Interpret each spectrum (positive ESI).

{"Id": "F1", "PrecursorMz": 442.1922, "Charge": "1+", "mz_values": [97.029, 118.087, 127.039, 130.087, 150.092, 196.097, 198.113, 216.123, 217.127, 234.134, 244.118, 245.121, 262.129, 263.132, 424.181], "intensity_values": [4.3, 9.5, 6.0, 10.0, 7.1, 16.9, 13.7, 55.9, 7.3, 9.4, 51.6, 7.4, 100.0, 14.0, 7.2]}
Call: Ion C17H32NO12+, likely [M+H]+ of C17H31NO12; structure open. RT = 0.3 min.
Peak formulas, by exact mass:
- 424.181 = C17H30NO11+ loss of H2O
- 262.129 = C11H20NO6+ loss of C6H12O6
- 244.118 = C11H18NO5+ loss of C6H14O7
- 234.134 = C10H20NO5+
- 216.123 = C10H18NO4+
- 198.113 = C10H16NO3+
- 196.097 = C10H14NO3+
- 150.092 = C9H12NO+
- 130.087 = C6H12NO2+
- 127.039 = C6H7O3+
- 118.087 = C5H12NO2+
- 97.029 = C5H5O2+

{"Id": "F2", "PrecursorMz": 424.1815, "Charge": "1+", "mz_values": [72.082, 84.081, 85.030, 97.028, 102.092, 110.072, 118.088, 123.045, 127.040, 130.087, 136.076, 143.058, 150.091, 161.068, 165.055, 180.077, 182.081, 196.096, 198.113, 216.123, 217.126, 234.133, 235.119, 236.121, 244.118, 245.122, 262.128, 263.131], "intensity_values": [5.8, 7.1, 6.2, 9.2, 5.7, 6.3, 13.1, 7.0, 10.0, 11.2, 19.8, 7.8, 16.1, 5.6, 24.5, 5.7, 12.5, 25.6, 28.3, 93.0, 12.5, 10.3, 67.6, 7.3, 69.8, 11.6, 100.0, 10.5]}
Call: Composition C17H30NO11+; not identified further. RT = 0.3 min.
Peak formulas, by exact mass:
- 262.128 = C11H20NO6+ loss of C6H10O5
- 244.118 = C11H18NO5+ loss of C6H12O6
- 235.119 = C10H19O6+ loss of C7H11NO5
- 216.123 = C10H18NO4+
- 198.113 = C10H16NO3+
- 196.096 = C10H14NO3+
- 182.081 = C9H12NO3+
- 165.055 = C9H9O3+
- 136.076 = C8H10NO+
- 130.087 = C6H12NO2+
- 127.040 = C6H7O3+
- 123.045 = C7H7O2+
- 102.092 = C5H12NO+
- 97.028 = C5H5O2+
- 84.081 = C5H10N+
- 72.082 = C4H10N+

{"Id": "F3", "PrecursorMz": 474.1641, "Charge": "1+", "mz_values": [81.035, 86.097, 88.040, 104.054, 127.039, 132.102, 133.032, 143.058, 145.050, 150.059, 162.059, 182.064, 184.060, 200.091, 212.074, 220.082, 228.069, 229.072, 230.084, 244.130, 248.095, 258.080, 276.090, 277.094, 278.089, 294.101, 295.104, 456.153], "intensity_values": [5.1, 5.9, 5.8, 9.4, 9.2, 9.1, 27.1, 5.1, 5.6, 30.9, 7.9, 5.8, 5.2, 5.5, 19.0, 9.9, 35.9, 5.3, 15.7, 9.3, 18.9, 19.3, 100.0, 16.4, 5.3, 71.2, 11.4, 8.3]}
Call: Ion C17H32NO12S+, likely [M+H]+ of C17H31NO12S; structure open. RT = 0.3 min.
Peak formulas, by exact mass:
- 456.153 = C17H30NO11S+ loss of H2O
- 294.101 = C11H20NO6S+ loss of C6H12O6
- 276.090 = C11H18NO5S+ loss of C6H14O7
- 258.080 = C11H16NO4S+
- 248.095 = C10H18NO4S+
- 230.084 = C10H16NO3S+
- 228.069 = C10H14NO3S+
- 220.082 = C8H14NO6+
- 212.074 = C10H14NO2S+
- 200.091 = C9H14NO4+
- 184.060 = C8H10NO4+
- 182.064 = C9H12NOS+
- 162.059 = C6H12NO2S+
- 150.059 = C5H12NO2S+
- 145.050 = C6H9O4+
- 133.032 = C5H9O2S+
- 132.102 = C6H14NO2+
- 127.039 = C6H7O3+
- 104.054 = C4H10NS+
- 88.040 = C3H6NO2+
- 86.097 = C5H12N+
- 81.035 = C5H5O+
Structure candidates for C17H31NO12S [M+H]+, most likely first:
- CSCCC(NCC1(O)OC(CO)C(OC2OC(CO)C(O)C(O)C2O)C1O)C(=O)O: 0.07
- CSCCC(NCC1(O)OCC(O)C(OC2OC(CO)C(O)C(O)C2O)C1O)C(=O)O (in silico): 0.05
- not listed: 0.88

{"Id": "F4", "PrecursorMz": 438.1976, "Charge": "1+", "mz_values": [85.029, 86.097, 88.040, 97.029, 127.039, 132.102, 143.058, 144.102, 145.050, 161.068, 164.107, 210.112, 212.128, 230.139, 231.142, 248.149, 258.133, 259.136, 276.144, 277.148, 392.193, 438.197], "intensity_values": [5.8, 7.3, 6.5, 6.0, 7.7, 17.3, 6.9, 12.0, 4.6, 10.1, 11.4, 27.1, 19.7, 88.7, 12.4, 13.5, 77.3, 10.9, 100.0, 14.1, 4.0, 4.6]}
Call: Composition C18H32NO11+; not identified further. RT = 0.4 min.
Peak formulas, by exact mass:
- 438.197 = precursor
- 392.193 = C17H30NO9+ loss of CH2O2
- 276.144 = C12H22NO6+ loss of C6H10O5
- 258.133 = C12H20NO5+ loss of C6H12O6
- 230.139 = C11H20NO4+
- 212.128 = C11H18NO3+
- 210.112 = C11H16NO3+
- 164.107 = C10H14NO+
- 145.050 = C6H9O4+
- 144.102 = C7H14NO2+
- 132.102 = C6H14NO2+
- 127.039 = C6H7O3+
- 97.029 = C5H5O2+
- 88.040 = C3H6NO2+
- 86.097 = C5H12N+
- 85.029 = C4H5O2+
Structure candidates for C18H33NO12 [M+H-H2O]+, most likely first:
- CC(C)CC(NCC1(O)OC(CO)C(OC2OC(CO)C(O)C(O)C2O)C1O)C(=O)O: 0.10
- CC(C)CC(NCC1(O)OCC(O)C(OC2OC(CO)C(O)C(O)C2O)C1O)C(=O)O: 0.04
- not listed: 0.86

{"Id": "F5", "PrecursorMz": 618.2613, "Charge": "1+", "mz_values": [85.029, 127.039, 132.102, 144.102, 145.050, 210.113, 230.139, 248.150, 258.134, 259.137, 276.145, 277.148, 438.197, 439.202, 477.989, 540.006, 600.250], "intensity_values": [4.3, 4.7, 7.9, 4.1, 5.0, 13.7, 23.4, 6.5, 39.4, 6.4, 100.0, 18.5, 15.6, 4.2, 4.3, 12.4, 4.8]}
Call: Ion C24H44NO17+, likely [M+H]+ of C24H43NO17; structure open. RT = 0.4 min.
Peak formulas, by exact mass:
- 600.250 = C24H42NO16+ loss of H2O
- 438.197 = C18H32NO11+ loss of C6H12O6
- 276.145 = C12H22NO6+
- 258.134 = C12H20NO5+
- 248.150 = C11H22NO5+
- 230.139 = C11H20NO4+
- 210.113 = C11H16NO3+
- 145.050 = C6H9O4+
- 144.102 = C7H14NO2+
- 132.102 = C6H14NO2+
- 127.039 = C6H7O3+
- 85.029 = C4H5O2+

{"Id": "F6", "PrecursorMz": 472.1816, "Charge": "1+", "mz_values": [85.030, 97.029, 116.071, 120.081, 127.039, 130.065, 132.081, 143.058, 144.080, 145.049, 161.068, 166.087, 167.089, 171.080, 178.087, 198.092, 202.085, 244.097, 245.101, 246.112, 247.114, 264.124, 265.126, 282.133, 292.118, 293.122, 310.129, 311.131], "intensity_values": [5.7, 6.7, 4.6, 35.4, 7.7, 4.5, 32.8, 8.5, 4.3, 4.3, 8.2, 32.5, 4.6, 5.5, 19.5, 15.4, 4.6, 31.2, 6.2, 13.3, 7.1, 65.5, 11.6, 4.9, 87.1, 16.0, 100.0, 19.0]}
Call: Composition C21H30NO11+; not identified further. RT = 0.5 min.
Peak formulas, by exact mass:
- 310.129 = C15H20NO6+ loss of C6H10O5
- 292.118 = C15H18NO5+ loss of C6H12O6
- 282.133 = C14H20NO5+ loss of C7H10O6
- 264.124 = C14H18NO4+
- 244.097 = C14H14NO3+
- 198.092 = C13H12NO+
- 178.087 = C10H12NO2+
- 171.080 = C12H11O+
- 166.087 = C9H12NO2+
- 145.049 = C6H9O4+
- 144.080 = C10H10N+
- 132.081 = C9H10N+
- 130.065 = C9H8N+
- 127.039 = C6H7O3+
- 120.081 = C8H10N+
- 116.071 = C5H10NO2+
- 97.029 = C5H5O2+
- 85.030 = C4H5O2+

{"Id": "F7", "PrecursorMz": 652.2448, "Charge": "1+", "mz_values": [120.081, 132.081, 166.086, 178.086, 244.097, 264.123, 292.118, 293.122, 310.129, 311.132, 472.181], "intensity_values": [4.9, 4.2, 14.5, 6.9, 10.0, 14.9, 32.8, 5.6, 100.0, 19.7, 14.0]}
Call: Ion C27H42NO17+, likely [M+H]+ of C27H41NO17; structure open. RT = 0.6 min.
Peak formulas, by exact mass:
- 472.181 = C21H30NO11+ loss of C6H12O6
- 310.129 = C15H20NO6+
- 292.118 = C15H18NO5+
- 264.123 = C14H18NO4+
- 244.097 = C14H14NO3+
- 178.086 = C10H12NO2+
- 166.086 = C9H12NO2+
- 132.081 = C9H10N+
- 120.081 = C8H10N+

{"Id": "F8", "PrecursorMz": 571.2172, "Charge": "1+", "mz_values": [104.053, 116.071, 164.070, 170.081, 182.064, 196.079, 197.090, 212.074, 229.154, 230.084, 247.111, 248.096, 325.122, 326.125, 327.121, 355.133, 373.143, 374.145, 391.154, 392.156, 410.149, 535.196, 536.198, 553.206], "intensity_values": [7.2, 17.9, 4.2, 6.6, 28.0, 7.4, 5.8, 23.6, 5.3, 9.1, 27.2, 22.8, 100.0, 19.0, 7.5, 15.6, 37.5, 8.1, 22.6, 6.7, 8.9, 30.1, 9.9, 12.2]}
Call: Best formula C25H28F2N10O2S as [M+H]+; not identified further. RT = 0.8 min.
Peak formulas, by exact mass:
- 553.206 = C25H27F2N10OS+ loss of H2O
- 535.196 = C25H25F2N10S+ loss of 2 H2O
- 410.149 = C18H17FN9O2+ loss of C7H12FNS
- 196.079 = C10H14NOS+
- 182.064 = C9H12NOS+
- 116.071 = C5H10NO2+
- 104.053 = C4H10NS+

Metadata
Organism or sample type: Homo sapiens
Mass spectrometer: maXis
Method: C18 RP-UHPLC, positive mode, Bruker maXis
Material: milk feed
Clinical group: preterm infant
Title: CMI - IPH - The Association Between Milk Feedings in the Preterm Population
